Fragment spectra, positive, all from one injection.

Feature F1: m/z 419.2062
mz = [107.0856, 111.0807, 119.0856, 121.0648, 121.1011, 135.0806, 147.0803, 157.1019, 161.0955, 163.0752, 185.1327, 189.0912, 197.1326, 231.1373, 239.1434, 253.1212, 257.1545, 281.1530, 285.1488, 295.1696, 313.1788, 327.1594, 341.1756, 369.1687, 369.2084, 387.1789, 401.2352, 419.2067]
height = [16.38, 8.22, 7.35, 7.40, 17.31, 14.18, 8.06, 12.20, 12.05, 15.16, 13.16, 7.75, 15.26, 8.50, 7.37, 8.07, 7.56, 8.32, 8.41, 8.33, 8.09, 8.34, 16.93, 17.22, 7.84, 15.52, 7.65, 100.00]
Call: Composition C23H31O7+; not identified further. tR 9.0 min.

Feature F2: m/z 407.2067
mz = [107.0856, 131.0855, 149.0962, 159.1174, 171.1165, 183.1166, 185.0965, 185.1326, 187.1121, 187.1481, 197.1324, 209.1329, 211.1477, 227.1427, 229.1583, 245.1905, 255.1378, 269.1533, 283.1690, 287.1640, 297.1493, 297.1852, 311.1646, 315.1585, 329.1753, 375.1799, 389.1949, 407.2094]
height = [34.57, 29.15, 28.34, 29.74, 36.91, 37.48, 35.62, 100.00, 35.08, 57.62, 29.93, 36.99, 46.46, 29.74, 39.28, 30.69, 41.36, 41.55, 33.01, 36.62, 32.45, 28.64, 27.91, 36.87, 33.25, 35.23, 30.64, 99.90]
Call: No annotation. tR 8.9 min.

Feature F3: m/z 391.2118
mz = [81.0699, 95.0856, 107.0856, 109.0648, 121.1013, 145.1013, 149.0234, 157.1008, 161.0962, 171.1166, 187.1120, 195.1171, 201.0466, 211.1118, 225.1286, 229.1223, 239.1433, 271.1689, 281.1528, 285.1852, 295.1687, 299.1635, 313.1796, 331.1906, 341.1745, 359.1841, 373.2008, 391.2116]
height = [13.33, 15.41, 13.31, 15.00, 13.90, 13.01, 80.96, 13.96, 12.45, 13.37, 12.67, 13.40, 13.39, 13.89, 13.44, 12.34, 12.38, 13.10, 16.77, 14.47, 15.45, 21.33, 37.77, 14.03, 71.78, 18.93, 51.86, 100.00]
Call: Composition C22H31O6+; not identified further. tR 9.4 min.

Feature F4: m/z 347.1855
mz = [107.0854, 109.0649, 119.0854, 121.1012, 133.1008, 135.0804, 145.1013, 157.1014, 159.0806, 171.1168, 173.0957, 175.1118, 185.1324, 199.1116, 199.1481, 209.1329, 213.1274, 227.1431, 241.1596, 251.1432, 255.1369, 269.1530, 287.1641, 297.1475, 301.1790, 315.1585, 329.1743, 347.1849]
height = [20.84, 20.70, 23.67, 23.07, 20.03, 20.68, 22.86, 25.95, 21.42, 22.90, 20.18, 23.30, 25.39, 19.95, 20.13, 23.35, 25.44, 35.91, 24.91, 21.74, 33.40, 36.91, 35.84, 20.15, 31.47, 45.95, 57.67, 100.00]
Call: Composition C20H27O5+; not identified further. tR 9.0 min.

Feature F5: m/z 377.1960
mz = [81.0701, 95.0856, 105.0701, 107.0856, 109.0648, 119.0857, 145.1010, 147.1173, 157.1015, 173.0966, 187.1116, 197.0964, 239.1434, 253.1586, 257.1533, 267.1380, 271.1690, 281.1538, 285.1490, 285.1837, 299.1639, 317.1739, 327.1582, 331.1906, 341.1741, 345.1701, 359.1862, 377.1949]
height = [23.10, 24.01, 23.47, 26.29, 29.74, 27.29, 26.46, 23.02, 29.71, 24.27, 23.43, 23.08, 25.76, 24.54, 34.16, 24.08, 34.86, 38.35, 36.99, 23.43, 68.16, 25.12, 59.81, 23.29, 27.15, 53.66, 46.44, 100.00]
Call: Composition C21H29O6+; not identified further. tR 9.2 min.

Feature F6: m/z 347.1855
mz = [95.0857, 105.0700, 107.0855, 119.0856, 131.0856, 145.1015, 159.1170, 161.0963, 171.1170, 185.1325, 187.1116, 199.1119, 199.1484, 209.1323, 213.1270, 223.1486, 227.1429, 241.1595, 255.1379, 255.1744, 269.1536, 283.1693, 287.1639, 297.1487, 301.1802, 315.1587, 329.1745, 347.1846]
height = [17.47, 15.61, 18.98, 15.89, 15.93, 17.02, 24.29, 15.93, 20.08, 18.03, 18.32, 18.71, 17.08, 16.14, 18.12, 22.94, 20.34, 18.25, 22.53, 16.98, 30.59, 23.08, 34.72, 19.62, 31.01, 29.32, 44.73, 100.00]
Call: Composition C20H27O5+; not identified further. tR 8.9 min.

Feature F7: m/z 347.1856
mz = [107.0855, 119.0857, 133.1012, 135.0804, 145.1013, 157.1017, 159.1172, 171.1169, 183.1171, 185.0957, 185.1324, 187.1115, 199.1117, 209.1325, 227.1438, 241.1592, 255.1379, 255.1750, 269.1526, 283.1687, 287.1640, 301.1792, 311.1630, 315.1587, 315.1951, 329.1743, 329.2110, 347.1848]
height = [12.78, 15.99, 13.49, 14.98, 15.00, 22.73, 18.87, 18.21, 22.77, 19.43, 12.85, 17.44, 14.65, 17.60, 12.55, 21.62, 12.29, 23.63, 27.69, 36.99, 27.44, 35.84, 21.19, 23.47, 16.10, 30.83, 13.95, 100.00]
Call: Composition C20H27O5+; not identified further. tR 9.1 min.

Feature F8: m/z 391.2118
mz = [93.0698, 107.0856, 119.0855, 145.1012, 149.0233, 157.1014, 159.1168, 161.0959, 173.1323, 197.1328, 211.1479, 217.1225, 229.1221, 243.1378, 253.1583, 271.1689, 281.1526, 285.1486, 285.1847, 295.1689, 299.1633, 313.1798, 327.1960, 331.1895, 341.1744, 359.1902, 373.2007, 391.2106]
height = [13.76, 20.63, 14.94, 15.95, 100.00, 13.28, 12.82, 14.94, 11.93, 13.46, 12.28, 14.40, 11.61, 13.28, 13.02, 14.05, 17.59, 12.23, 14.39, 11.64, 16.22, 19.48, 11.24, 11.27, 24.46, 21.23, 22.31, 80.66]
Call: Composition C22H31O6+; not identified further. tR 9.3 min.

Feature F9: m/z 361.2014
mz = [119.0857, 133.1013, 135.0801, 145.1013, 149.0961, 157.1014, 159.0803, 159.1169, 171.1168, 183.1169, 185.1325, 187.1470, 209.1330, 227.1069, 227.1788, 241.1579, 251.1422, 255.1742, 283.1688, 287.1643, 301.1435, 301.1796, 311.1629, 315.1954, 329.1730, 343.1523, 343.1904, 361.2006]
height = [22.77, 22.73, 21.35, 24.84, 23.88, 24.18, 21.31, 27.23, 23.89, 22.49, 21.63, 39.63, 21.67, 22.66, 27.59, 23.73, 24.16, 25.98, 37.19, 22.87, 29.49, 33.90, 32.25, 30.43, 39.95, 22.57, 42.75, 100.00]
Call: Composition C21H29O5+; not identified further. tR 8.9 min.

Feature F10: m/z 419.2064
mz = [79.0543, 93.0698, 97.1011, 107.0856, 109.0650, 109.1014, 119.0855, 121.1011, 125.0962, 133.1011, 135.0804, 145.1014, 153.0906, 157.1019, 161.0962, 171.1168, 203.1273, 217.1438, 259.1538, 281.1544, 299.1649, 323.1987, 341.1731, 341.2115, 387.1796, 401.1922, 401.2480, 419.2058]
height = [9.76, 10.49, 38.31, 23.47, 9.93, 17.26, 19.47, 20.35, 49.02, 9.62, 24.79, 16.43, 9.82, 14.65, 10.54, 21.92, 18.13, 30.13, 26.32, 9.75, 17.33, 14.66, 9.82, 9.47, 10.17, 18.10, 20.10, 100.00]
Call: Best ion formula, uncertain: C23H31O7+. tR 8.9 min.

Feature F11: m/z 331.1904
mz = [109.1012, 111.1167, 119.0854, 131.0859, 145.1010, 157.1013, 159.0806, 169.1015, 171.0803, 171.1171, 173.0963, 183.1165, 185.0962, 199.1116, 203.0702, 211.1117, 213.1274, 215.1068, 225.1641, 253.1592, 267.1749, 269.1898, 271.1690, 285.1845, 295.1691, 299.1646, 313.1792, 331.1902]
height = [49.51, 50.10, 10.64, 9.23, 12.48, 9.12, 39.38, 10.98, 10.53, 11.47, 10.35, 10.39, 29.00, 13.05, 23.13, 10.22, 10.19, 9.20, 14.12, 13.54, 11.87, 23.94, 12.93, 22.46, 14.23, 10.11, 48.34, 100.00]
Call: Composition C20H27O4+; not identified further. tR 9.0 min.

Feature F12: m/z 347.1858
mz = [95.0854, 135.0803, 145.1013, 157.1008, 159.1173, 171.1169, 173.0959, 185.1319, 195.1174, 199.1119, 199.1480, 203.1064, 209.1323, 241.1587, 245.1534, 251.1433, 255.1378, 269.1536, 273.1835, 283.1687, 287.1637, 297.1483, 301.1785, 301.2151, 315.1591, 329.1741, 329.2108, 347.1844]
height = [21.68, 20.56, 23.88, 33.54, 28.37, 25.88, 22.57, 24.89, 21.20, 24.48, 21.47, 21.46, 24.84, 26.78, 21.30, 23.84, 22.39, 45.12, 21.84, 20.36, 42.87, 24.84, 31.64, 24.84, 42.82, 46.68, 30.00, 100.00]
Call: Composition C20H27O5+; not identified further. tR 9.3 min.

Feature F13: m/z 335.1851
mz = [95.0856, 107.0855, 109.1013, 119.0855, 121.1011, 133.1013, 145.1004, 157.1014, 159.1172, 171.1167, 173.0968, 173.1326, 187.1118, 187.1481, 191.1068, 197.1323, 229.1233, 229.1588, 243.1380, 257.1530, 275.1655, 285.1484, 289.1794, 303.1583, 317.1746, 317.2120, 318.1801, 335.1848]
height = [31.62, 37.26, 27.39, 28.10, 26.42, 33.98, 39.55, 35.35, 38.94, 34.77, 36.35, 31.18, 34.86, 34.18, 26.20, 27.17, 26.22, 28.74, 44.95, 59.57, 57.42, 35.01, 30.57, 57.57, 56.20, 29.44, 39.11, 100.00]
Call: Composition C19H27O5+; not identified further. tR 9.4 min.

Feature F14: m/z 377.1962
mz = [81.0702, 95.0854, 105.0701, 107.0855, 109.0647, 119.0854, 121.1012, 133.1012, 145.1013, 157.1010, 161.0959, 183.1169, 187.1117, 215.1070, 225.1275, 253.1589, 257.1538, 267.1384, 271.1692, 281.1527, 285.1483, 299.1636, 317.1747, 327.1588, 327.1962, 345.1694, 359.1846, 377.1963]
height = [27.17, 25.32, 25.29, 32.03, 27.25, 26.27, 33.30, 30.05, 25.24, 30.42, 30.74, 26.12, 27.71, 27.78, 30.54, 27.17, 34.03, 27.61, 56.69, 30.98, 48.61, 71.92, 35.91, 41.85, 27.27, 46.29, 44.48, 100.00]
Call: Likely formula C21H28O6 ([M+H]+, ion C21H29O6+). Class: Prenol lipids. tR 9.4 min.

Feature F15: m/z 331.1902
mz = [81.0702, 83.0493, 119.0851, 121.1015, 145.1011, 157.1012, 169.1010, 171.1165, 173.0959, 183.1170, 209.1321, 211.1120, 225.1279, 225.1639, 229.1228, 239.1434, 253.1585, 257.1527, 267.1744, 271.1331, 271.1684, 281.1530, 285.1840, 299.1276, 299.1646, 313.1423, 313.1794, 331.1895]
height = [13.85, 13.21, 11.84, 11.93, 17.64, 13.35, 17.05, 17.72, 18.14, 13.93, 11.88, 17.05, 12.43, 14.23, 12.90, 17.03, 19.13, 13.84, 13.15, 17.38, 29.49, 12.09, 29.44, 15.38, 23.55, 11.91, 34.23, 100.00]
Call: Composition C20H27O4+; not identified further. tR 9.2 min.

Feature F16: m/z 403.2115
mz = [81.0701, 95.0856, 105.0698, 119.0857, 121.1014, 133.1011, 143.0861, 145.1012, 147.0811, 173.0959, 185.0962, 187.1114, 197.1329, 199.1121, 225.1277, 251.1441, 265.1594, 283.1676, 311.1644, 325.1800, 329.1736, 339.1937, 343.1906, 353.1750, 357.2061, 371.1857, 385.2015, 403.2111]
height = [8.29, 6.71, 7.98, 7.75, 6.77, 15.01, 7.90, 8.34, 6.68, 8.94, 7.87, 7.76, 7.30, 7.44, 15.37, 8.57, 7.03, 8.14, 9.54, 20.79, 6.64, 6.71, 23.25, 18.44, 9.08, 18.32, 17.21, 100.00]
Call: Composition C23H31O6+; not identified further. tR 9.0 min.

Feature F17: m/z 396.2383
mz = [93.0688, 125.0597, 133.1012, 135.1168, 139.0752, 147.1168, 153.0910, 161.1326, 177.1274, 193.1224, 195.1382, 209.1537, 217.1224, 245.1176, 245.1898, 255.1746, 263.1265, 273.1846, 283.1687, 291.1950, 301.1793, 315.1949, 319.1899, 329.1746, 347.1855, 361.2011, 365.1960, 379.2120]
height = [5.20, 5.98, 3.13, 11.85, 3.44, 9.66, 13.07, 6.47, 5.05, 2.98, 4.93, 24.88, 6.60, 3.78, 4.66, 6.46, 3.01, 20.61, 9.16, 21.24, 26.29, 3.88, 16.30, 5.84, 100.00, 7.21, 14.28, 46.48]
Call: Likely formula C21H30O6 ([M+NH4]+, ion C21H34NO6+). tR 9.3 min.

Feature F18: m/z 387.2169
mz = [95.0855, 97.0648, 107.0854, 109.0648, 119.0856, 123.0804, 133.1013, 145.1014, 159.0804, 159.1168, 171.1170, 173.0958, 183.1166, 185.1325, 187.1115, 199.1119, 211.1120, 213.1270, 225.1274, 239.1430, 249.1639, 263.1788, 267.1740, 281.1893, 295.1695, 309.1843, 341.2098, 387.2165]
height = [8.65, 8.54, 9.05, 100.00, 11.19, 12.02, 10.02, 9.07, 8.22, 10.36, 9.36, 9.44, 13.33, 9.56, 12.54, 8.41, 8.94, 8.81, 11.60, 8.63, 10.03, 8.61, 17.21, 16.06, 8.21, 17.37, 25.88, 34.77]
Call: Composition C23H31O5+; not identified further. tR 9.2 min.

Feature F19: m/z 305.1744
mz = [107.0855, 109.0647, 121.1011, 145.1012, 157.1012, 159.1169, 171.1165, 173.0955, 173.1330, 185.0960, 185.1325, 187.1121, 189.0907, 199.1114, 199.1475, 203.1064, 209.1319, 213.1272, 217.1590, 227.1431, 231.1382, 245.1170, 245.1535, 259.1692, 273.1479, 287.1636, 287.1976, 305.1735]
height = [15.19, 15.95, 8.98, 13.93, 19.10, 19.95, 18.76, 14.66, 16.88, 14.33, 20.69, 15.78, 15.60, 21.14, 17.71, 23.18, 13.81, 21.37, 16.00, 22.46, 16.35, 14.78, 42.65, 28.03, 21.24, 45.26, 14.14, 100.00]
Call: Composition C18H25O4+; not identified further. tR 8.8 min.

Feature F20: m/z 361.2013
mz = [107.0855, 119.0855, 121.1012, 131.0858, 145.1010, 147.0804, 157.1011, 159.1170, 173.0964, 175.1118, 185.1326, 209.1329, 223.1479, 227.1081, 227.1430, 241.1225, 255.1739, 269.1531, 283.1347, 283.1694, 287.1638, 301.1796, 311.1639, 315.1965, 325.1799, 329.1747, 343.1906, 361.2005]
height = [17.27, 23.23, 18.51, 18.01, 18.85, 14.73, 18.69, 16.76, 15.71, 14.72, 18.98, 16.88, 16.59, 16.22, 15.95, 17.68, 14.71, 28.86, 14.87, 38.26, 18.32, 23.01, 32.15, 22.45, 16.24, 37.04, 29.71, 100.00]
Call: Composition C21H29O5+; not identified further. tR 9.2 min.

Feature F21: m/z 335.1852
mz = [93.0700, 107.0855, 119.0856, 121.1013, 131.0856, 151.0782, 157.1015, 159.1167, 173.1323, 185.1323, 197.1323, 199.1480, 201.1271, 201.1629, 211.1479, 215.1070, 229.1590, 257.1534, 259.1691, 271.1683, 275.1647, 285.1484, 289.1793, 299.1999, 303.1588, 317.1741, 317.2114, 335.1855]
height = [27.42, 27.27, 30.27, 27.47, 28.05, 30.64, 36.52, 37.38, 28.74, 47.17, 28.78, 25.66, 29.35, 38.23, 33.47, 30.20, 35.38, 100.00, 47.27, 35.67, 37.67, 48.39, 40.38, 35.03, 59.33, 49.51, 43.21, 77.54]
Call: Composition C19H27O5+; not identified further. tR 8.9 min.

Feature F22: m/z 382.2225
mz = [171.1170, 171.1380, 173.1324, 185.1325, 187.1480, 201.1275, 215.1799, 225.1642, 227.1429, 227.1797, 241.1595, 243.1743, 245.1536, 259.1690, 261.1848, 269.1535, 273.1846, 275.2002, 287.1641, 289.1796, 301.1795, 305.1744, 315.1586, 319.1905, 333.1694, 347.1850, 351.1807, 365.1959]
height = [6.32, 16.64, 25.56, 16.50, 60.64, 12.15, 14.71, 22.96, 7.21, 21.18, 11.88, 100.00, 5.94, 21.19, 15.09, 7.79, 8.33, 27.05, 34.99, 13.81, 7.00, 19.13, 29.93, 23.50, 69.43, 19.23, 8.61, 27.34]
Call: Likely formula C20H28O6 ([M+NH4]+, ion C20H32NO6+). tR 9.2 min.

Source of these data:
Source given for the study: environmental samples
Acquired on: Q Exactive
Material: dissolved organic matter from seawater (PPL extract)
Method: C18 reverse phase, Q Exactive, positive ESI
Extract: solid phase extraction (PPL), methanol
Dataset: Lab ETNP 2017 and 2018
